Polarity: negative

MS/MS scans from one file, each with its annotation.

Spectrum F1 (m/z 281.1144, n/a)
strong (>30%): 145.0618 [C5H9N2O3-]
medium (5-30%): 114.9514 127.0514 [C5H7N2O2-] 128.0351 [C5H6NO3-] 253.0195 281.1139 [C13H17N2O5- precursor]
Assignment: Ion C13H17N2O5-, likely [M-H]- of C13H18N2O5; structure open. Class: Carboxylic acids and derivatives. (p = 0.97)

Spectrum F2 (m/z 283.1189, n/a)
strong (>30%): 239.1288 [C13H19O4- (CO2 lost)] 283.1202 [C14H19O6- precursor]
medium (5-30%): 57.0340 [C3H5O-] 68.9294 151.1125 [C10H15O-] 195.1384 [C12H19O2- (C2O4 lost)]
weak (<5%): 137.0971 [C9H13O-] 203.0711
Assignment: Ion C14H19O6-, likely [M-H]- of C14H20O6; structure open. (p = 0.96).
Structure candidates for C14H20O6 [M-H]-, most likely first: Cc1c(CCCC(C)O)oc(CCC(=O)O)c1C(=O)O, p=18% | CC1OC1C1(C(=O)O)CCCCC1(C(=O)O)C1OC1C, p=5% | not listed, p=77%

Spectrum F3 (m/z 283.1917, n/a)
strong (>30%): 59.0132 [C2H3O2-] 215.1654 [C12H23O3- (C4H4O lost)] 265.1809 [C16H25O3- (H2O lost)] 283.1918 [C16H27O4- precursor]
medium (5-30%): 71.0499 [C4H7O-] 187.0377 221.1922 239.2016 [C15H27O2- (CO2 lost)] 263.0555 267.0309
Assignment: Ion C16H27O4-, likely [M-H]- of C16H28O4; structure open. (p = 0.94)

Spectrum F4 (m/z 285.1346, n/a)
strong (>30%): 85.0294 [C4H5O2-] 141.0921 [C8H13O2-] 199.0976 [C10H15O4- (C4H6O2 lost)] 223.1343 [C13H19O3- (CH2O3 lost)] 241.1445 [C13H21O4- (CO2 lost)] 285.1342 [C14H21O6- precursor]
medium (5-30%): 99.0451 [C5H7O2-] 137.0968 [C9H13O-] 171.1021 [C9H15O3-] 205.0499 [C11H9O4- (C3H12O2 lost)]
Assignment: Ion C14H21O6-, likely [M-H]- of C14H22O6; structure open. (p = 0.99)

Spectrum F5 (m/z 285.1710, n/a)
strong (>30%): 249.1496 [C15H21O3- (2 H2O lost)] 267.1603 [C15H23O4- (H2O lost)] 285.1707 [C15H25O5- precursor]
medium (5-30%): 78.9587 167.1439 [C11H19O-] 223.1704 [C14H23O2- (CH2O3 lost)] 241.1806 [C14H25O3- (CO2 lost)]
weak (<5%): 59.0134 [C2H3O2-] 99.0085 [C4H3O3-] 267.1318
Assignment: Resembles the [M-H]- spectrum of 4-Oxododecanedioic acid (O=C(O)CCCCCCCC(=O)CCC(=O)O, m/z 243.1238); the precursor differs by +C3H6. Ion C15H25O5-, neutral C15H26O5. Probably C3H6 more (longer chain); the site is not known. Treat the relationship as a lead only.

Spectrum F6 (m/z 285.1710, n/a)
strong (>30%): 59.0131 [C2H3O2-] 267.1597 [C15H23O4- (H2O lost)] 285.1705 [C15H25O5- precursor]
medium (5-30%): 68.9793 114.9014 213.1487 [C12H21O3- (C3H4O2 lost)] 225.1490 [C13H21O3- (C2H4O2 lost)] 241.0738 241.1816 [C14H25O3- (CO2 lost)] 249.1491 [C15H21O3- (2 H2O lost)]
Assignment: Ion formula C15H25O5-; adduct and structure open. (p = 0.98)

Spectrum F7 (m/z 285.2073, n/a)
strong (>30%): 59.0134 [C2H3O2-] 285.2070 [C16H29O4- precursor]
weak (<5%): 68.9584 223.2075 267.1956
Assignment: Ion C16H29O4-, likely [M-H]- of C16H30O4; structure open. (p = 0.79)

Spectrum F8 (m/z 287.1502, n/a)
strong (>30%): 85.0294 [C4H5O2-] 201.1132 [C10H17O4- (C4H6O2 lost)] 225.1497 [C13H21O3- (CH2O3 lost)] 243.1601 [C13H23O4- (CO2 lost)] 287.1499 [C14H23O6- precursor]
medium (5-30%): 59.0134 [C2H3O2-] 125.0971 [C8H13O-] 171.1026 [C9H15O3-] 227.1298
weak (<5%): 269.1394 [C14H21O5- (H2O lost)]
Assignment: Ion formula C14H23O6-; adduct and structure open. (p = 1.00)

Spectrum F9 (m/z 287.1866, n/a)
strong (>30%): 59.0134 [C2H3O2-] 225.1861 [C14H25O2- (CH2O3 lost)] 227.1652 [C13H23O3- (C2H4O2 lost)] 287.1862 [C15H27O5- precursor]
medium (5-30%): 207.1751 [C14H23O- (CH4O4 lost)] 269.1754 [C15H25O4- (H2O lost)]
weak (<5%): 70.9302 144.9809 183.8463 188.9296
Assignment: Ion formula C15H27O5-; adduct and structure open. (p = 1.00)

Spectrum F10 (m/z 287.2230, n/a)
strong (>30%): 59.0134 [C2H3O2-] 287.2231 [C16H31O4- precursor]
medium (5-30%): 96.9599 155.1441 [C10H19O-] 183.8463 188.9303 227.2015 [C14H27O2- (C2H4O2 lost)]
weak (<5%): 113.0606 [C6H9O2-] 144.9811 169.1603 [C11H21O-]
Assignment: Ion formula C16H31O4-; adduct and structure open. Class: Fatty Acyls. (p = 1.00)

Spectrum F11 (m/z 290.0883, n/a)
strong (>30%): 87.0087 [C3H3O3-]
medium (5-30%): 58.0293 [C2H4NO-] 71.0135 [C3H3O2-] 83.0138 [C4H3O2-] 108.0453 [C6H6NO-] 112.0405 [C5H6NO2-] 126.0562 [C6H8NO2-] 138.0561 [C7H8NO2-] 142.0510 [C6H8NO3-] 290.0882 [C11H16NO8- precursor]
Assignment: Ion C11H16NO8-, likely [M-H]- of C11H17NO8; structure open. (p = 0.99).
Structure candidates for C11H17NO8 [M-H]-, most likely first: 5-N-Acetyl-2-deoxy-2,3-didehydro-neuraminic acid, CC(=O)NC1C(O)C=C(C(=O)O)OC1C(O)C(O)CO, p=27% | CC(=O)NC1C2CC(O)(OC1C(O)C(O)CO)C(=O)O2, p=15% | CC(=O)NC1C(O)CC2(OC2=O)OC1C(O)C(O)CO, p=6% | C=C(OC1C(O)C(CO)OC(O)C1NC(C)=O)C(=O)O, p=3% | not listed, p=49%

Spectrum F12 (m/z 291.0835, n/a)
strong (>30%): 84.0092 [C3H2NO2-] 155.0456 [C6H7N2O3-] 245.0780 [C9H13N2O6- (CH2O2 lost)]
medium (5-30%): 112.0404 [C5H6NO2-] 113.0357 [C4H5N2O2-] 174.0413 [C6H8NO5-]
weak (<5%): 70.0790 110.0246 [C5H4NO2-] 146.8939 225.9251
Assignment: Ion formula C10H15N2O8-; adduct and structure open. (p = 0.97)

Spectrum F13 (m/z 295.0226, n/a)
strong (>30%): 96.9695 [H2O4P-]
medium (5-30%): 78.9585 [O3P-] 98.9391 137.0241 [C7H5O3-] 197.0452 [C9H9O5- (H3PO4 lost)]
weak (<5%): 75.1031 120.0197 195.0318
Assignment: Ion formula C9H12O9P-; adduct and structure open. (p = 0.99)

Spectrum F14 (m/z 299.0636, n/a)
strong (>30%): 167.0209 [C5H3N4O3-]
medium (5-30%): 124.0152 [C4H2N3O2-] 299.0630 [C10H11N4O7- precursor]
weak (<5%): 165.0412
Assignment: Ion C10H11N4O7-, likely [M-H]- of C10H12N4O7; structure open. (p = 0.90).
Structure candidates for C10H12N4O7 [M-H]-, most likely first: O=c1[nH]c(=O)c2[nH]c(=O)n(C3OC(CO)C(O)C3O)c2[nH]1, p=37% | OCC1OC(n2c(O)nc(O)c3nc(O)nc2-3)C(O)C1O, p=15% | O=c1[nH]c2c(=O)[nH]c(=O)n(C3OC(CO)C(O)C3O)c2[nH]1, p=13% | not listed, p=35%

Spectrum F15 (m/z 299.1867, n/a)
strong (>30%): 59.0133 [C2H3O2-] 299.1866 [C16H27O5- precursor]
medium (5-30%): 50.9400 96.0630 136.0506 139.1123 [C9H15O-] 221.1546 [C14H21O2- (C2H6O3 lost)] 237.1848 [C15H25O2- (CH2O3 lost)] 281.1761 [C16H25O4- (H2O lost)]
Assignment: Ion C16H27O5-, likely [M-H]- of C16H28O5; structure open. (p = 0.95)

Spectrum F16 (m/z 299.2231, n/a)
strong (>30%): 59.0134 [C2H3O2-] 299.2232 [C17H31O4- precursor]
medium (5-30%): 185.0078 186.0147
weak (<5%): 85.0655 155.1442 237.2219
Assignment: Ion C17H31O4-, likely [M-H]- of C17H32O4; structure open. (p = 0.85).
Structure candidates for C17H32O4 [M-H]-, most likely first: 4,6-diethyl-3,6-dihydroxy-8-methyldodec-4-enoic acid, CCCCC(C)CC(O)(C=C(CC)C(O)CC(=O)O)CC, p=5% | 3-acetyloxypentadecanoic acid, CCCCCCCCCCCCC(CC(=O)O)OC(C)=O, p=3% | 3-acetyloxy-13-methyltetradecanoic acid, CC(=O)OC(CCCCCCCCCC(C)C)CC(=O)O, p=3% | not listed, p=89%

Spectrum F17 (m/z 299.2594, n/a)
strong (>30%): 59.0134 [C2H3O2-]
medium (5-30%): 253.2536 [C17H33O- (CH2O2 lost)] 299.2606 [C18H35O3- precursor]
weak (<5%): 75.0085 [C2H3O3-] 254.2574
Assignment: Ion formula C18H35O3-; adduct and structure open. (p = 1.00)

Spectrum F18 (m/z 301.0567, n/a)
strong (>30%): 59.0133 [C2H3O2-] 68.9478 71.0136 [C3H3O2-] 85.0293 [C4H5O2-] 99.0088 [C4H3O3-] 113.0244 [C5H5O3-] 125.0244 [C6H5O3-]
medium (5-30%): 75.0082 [C2H3O3-] 95.0140 [C5H3O2-] 301.0569 [C12H13O9- precursor]
Assignment: Ion C12H13O9-, likely [M-H]- of C12H14O9; structure open. (p = 0.98).
Structure candidates for C12H14O9 [M-H]-, most likely first: O=C(O)C1OC(Oc2ccc(O)cc2O)C(O)C(O)C1O, p=11% | O=C(O)C1OC(Oc2cc(O)cc(O)c2)C(O)C(O)C1O, p=8% | Cc1occc(=O)c1OC1OC(C(=O)O)C(O)C(O)C1O (in silico), p=3% | not listed, p=78%

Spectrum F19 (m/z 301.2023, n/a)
strong (>30%): 59.0132 [C2H3O2-] 239.2018 [C15H27O2- (CH2O3 lost)] 241.1816 [C14H25O3- (C2H4O2 lost)] 301.2022 [C16H29O5- precursor]
medium (5-30%): 114.9485 131.0347 [C5H7O4-] 221.1908 [C15H25O- (CH4O4 lost)] 257.0840 283.1914 [C16H27O4- (H2O lost)]
weak (<5%): 213.0943
Assignment: Ion formula C16H29O5-; adduct and structure open. (p = 1.00)

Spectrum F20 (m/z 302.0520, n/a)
strong (>30%): 110.0246 [C5H4NO2-]
medium (5-30%): 128.0352 [C5H6NO3-] 240.0516 [C10H10NO6- (CH2O3 lost)]
weak (<5%): 96.0089 111.0087 146.0460
Assignment: Ion C11H12NO9-, likely [M-H]- of C11H13NO9; structure open. (p = 0.98).
Structure candidates for C11H13NO9 [M-H]-, most likely first: O=C(O)CCC(C(=O)O)N1C(=O)CC(O)(CC(=O)O)C1=O, p=12% | O=C(O)C=C(CC(=O)NC(CCC(=O)O)C(=O)O)C(=O)O (in silico), p=11% | not listed, p=77%

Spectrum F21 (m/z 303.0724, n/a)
strong (>30%): 59.0133 [C2H3O2-] 71.0135 [C3H3O2-] 71.0498 [C4H7O-] 75.0085 [C2H3O3-] 85.0291 [C4H5O2-] 87.0086 [C3H3O3-] 99.0085 [C4H3O3-] 113.0244 [C5H5O3-] 127.0397 [C6H7O3-] 303.0722 [C12H15O9- precursor]
Assignment: Ion C12H15O9-, likely [M-H]- of C12H16O9; structure open. Class: Organooxygen compounds. (p = 0.99).
Structure candidates for C12H16O9 [M-H]-, most likely first: CC1=C(OC2OC(C(=O)O)C(O)C(O)C2O)C(=O)C(C)O1 (in silico), p=16% | not listed, p=84%

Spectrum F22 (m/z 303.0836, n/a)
strong (>30%): 96.0090 [C4H2NO2-] 110.0246 128.0352 [C5H6NO3-]
medium (5-30%): 58.0293 [C2H4NO-] 102.0558 [C4H8NO2-] 111.0278 146.0457 [C5H8NO4-] 155.0462 [C6H7N2O3-] 182.0457 [C8H8NO4-] 285.0723 [C11H13N2O7- (H2O lost)]
Assignment: Tentative: spaglumic acid (C11H16N2O8, [M-H]-), CC(=O)NC(CC(=O)O)C(=O)NC(CCC(=O)O)C(=O)O, or a close isomer.

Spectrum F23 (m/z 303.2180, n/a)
strong (>30%): 59.0134 [C2H3O2-]
medium (5-30%): 223.2066 [C15H27O- (CH4O4 lost)]
weak (<5%): 87.0084 96.9599 243.1603 257.1762
Assignment: Ion formula probably C16H31O5-. (p = 0.70).
Structure candidates for C16H32O5 [M-H]-, most likely first: CC(O)CC(O)CCCCCCCCCC(O)CC(=O)O (in silico), p=9% | 3,15,16-trihydroxyhexadecanoic acid, O=C(O)CC(O)CCCCCCCCCCCC(O)CO, p=4% | not listed, p=87%

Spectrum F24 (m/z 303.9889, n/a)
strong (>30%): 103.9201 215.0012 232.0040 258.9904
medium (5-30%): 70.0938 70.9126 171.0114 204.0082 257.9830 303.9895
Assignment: Unassigned.

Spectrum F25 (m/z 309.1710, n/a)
strong (>30%): 59.0134 [C2H3O2-] 101.0606 [C5H9O2-] 162.1050 [C11H14O-•] 183.1391 [C11H19O2-] 209.1542 [C13H21O2-] 219.1754 [C15H23O- (C2H2O4 lost)] 281.1758 [C16H25O4- (CO lost)] 309.1703 [C17H25O5- precursor]
medium (5-30%): 190.0995 [C12H14O2-•] 247.1698 [C16H23O2- (CH2O3 lost)]
Assignment: Ion formula probably C17H25O5-. (p = 0.58)

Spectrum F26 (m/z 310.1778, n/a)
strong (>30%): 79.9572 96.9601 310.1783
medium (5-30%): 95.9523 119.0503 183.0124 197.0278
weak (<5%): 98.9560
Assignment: No confident match or formula.

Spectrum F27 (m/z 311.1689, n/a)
strong (>30%): 311.1695 [C17H27O3S- precursor]
medium (5-30%): 79.9571 183.0123 [C8H7O3S-] 184.0202 [C8H8O3S-•]
weak (<5%): 71.0497 83.0501 115.0403 [C5H7O3-] 119.0500 [C8H7O-] 249.2221 293.2128
Assignment: Ion C17H27O3S-, likely [M-H]- of C17H28O3S; structure open. (p = 0.95).
Structure candidates for C17H28O3S [M-H]-, most likely first: 4-undecan-3-ylbenzenesulfonic acid, CCCCCCCCC(CC)c1ccc(S(=O)(=O)O)cc1, p=13% | 4-undecan-6-ylbenzenesulfonic acid, CCCCCC(CCCCC)c1ccc(S(=O)(=O)O)cc1, p=11% | C11-LAS, CCCCCCC(CCCC)c1ccc(S(=O)(=O)O)cc1, p=7% | 4-undecan-2-ylbenzenesulfonic acid, CCCCCCCCCC(C)c1ccc(S(=O)(=O)O)cc1, p=7% | not listed, p=62%

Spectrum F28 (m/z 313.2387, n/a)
strong (>30%): 313.2385 [C18H33O4- precursor]
medium (5-30%): 59.0134 [C2H3O2-] 251.2016 [C16H27O2- (C2H6O2 lost)]
weak (<5%): 71.0500 [C4H7O-] 83.0499 [C5H7O-] 113.0971 [C7H13O-] 127.1125 [C8H15O-] 141.1285 [C9H17O-] 209.1543 [C13H21O2-] 295.2275 [C18H31O3- (H2O lost)]
Assignment: Ion formula C18H33O4-; adduct and structure open. Class: Fatty Acyls. (p = 0.97)

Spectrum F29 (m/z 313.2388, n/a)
strong (>30%): 59.0135 [C2H3O2-] 313.2390 [C18H33O4- precursor]
medium (5-30%): 81.9531 119.0504 [C8H7O-] 197.1916 [C13H25O-]
weak (<5%): 79.9573 185.0078 252.2418
Assignment: Ion formula C18H33O4-; adduct and structure open. (p = 1.00)

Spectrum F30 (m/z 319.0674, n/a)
strong (>30%): 59.0134 [C2H3O2-] 71.0135 [C3H3O2-] 85.0293 [C4H5O2-] 87.0086 [C3H3O3-] 87.0450 [C4H7O2-] 99.0085 [C4H3O3-] 113.0243 [C5H5O3-] 143.0347 [C6H7O4-] 319.0664 [C12H15O10- precursor]
medium (5-30%): 73.0291 [C3H5O2-]
Assignment: Ion C12H15O10-, likely [M-H]- of C12H16O10; structure open. (p = 0.99)

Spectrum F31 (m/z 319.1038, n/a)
strong (>30%): 59.0132 [C2H3O2-] 71.0136 [C3H3O2-] 72.9928 [C2HO3-] 75.0085 [C2H3O3-] 85.0294 [C4H5O2-] 113.0244 [C5H5O3-] 319.1024 [C13H19O9- precursor]
medium (5-30%): 87.0087 [C3H3O3-] 103.0038 [C3H3O4-] 193.0350 [C6H9O7-]
Assignment: Ion C13H19O9-, likely [M-H]- of C13H20O9; structure open. (p = 0.99)

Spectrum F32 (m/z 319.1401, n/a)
strong (>30%): 111.0815 [C7H11O-] 173.0818 [C8H13O4-] 319.1399 [C14H23O8- precursor]
medium (5-30%): 83.0500 [C5H7O-] 101.0241 [C4H5O3-] 163.0610 [C6H11O5-]
Assignment: Ion formula C14H23O8-; adduct and structure open. (p = 1.00)

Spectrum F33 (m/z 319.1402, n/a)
strong (>30%): 68.8932 85.0292 [C4H5O2-] 113.0244 [C5H5O3-] 143.1077 [C8H15O2-]
medium (5-30%): 59.0133 [C2H3O2-] 71.0134 [C3H3O2-] 75.0083 [C2H3O3-] 95.0137 [C5H3O2-] 99.0086 [C4H3O3-]
weak (<5%): 175.0248 [C6H7O6-]
Assignment: Ion formula C14H23O8-; adduct and structure open. (p = 1.00)

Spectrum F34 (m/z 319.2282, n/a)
strong (>30%): 59.0135 [C2H3O2-] 115.0402 [C5H7O3-] 301.2179 [C20H29O2- (H2O lost)] 319.2300 [C20H31O3- precursor]
medium (5-30%): 69.0341 [C4H5O-] 203.1807 [C15H23-] 257.2271 [C19H29- (CH2O3 lost)] 303.1035
weak (<5%): 123.0813 155.0714
Assignment: FA 20:4;O, C20H32O3, [M-H]- (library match).

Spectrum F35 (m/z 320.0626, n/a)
strong (>30%): 110.0246 [C5H4NO2-]
medium (5-30%): 86.0247 [C3H4NO2-] 111.0087 [C5H3O3-] 128.0351 [C5H6NO3-] 240.0512 [C10H10NO6- (CH4O4 lost)]
weak (<5%): 70.0497
Assignment: Ion C11H14NO10-, likely [M-H]- of C11H15NO10; structure open. (p = 1.00).
Structure candidates for C11H15NO10 [M-H]-, most likely first: O=C(O)CCC(NC(=O)CC(O)(CC(=O)O)C(=O)O)C(=O)O, p=47% | O=C(O)CCC(NC(=O)C(O)(CC(=O)O)CC(=O)O)C(=O)O, p=30% | not listed, p=23%

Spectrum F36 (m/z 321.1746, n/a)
strong (>30%): 80.9651 [HO3S-]
medium (5-30%): 321.1777
weak (<5%): 71.0135 [C3H3O2-]
Assignment: Ion C15H29O5S-, likely [M-H]- of C15H30O5S; structure open. (p = 1.00).
Structure candidates for C15H30O5S [M-H]-, most likely first: 3-dodecoxy-3-oxopropane-1-sulfonic acid, CCCCCCCCCCCCOC(=O)CCS(=O)(=O)O, p=48% | not listed, p=52%

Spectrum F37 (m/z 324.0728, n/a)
strong (>30%): 69.8882 85.0293 [C4H5O2-] 113.0244 [C5H5O3-] 148.0405 [C8H6NO2-]
medium (5-30%): 59.0132 [C2H3O2-] 71.0136 [C3H3O2-] 75.0084 [C2H3O3-] 95.0136 [C5H3O2-] 99.0087 [C4H3O3-] 324.0708 [C14H14NO8- precursor]
Assignment: Ion C14H14NO8-, likely [M-H]- of C14H15NO8; structure open. Class: Organooxygen compounds. (p = 0.97)

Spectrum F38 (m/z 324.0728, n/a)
strong (>30%): 59.0132 [C2H3O2-] 69.9509 71.0136 [C3H3O2-] 72.9928 [C2HO3-] 113.0242 [C5H5O3-] 193.0356 [C6H9O7-] 219.9887 324.0714 [C14H14NO8- precursor]
medium (5-30%): 85.0292 [C4H5O2-] 218.9801
Assignment: Ion C14H14NO8-, likely [M-H]- of C14H15NO8; structure open. (p = 0.93)
